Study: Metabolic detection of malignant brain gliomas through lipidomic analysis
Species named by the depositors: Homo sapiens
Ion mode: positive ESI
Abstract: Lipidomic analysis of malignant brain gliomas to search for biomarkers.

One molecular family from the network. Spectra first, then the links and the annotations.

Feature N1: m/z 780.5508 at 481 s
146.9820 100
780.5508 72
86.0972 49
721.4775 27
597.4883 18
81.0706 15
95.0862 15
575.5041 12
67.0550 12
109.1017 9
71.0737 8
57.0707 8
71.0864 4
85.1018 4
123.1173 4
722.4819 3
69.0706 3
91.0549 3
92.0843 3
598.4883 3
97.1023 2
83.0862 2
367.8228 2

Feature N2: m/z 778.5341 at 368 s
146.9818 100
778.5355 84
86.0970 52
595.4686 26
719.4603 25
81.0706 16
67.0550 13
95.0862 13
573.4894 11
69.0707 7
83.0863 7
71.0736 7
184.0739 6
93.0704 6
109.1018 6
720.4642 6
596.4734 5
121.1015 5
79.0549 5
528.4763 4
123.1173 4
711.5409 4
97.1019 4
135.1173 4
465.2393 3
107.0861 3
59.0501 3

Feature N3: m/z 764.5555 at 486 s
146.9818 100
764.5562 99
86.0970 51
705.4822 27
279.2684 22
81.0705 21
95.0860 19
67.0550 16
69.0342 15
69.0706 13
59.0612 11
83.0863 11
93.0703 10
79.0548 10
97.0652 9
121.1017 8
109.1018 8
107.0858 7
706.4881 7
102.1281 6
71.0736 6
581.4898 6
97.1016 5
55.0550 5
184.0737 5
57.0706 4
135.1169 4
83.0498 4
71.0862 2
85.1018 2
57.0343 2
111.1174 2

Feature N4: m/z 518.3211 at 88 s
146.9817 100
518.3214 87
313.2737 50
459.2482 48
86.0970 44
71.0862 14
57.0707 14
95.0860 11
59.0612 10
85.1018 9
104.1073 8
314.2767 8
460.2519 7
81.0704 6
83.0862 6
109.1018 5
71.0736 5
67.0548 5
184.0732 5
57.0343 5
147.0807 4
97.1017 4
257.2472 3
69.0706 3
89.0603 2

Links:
N2 to N1: +2.0167, +H2
N3 to N2: +13.9786, +O -H2
N4 to N1: +262.2297, +C18H30O

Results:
N2: C42H78NNaO8P+; most likely C42H78NO8P as [M+Na]+. No structure assigned. Class: Glycerophospholipids.
N1: Peaks explained: 575.5041 C35H68NaO4+, 146.9820 C2H5NaO4P+, 95.0862 C7H11+, 86.0972 C5H12N+, 81.0706 C6H9+, 67.0550 C5H7+. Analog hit: PC 34:0 | [M+Na]+ | delta -4.0313 | -H4. 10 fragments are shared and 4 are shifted. Formula C42H80NO8P, [M+Na]+. Probably four fewer hydrogens (two more double bonds or rings); the site is not known. The formula is firmer than the structure.
N3: Composition C42H80NNaO7P+; not identified further. Class: Glycerophospholipids.
N4: Composition C24H50NNaO7P+; not identified further. Class: Glycerophospholipids.
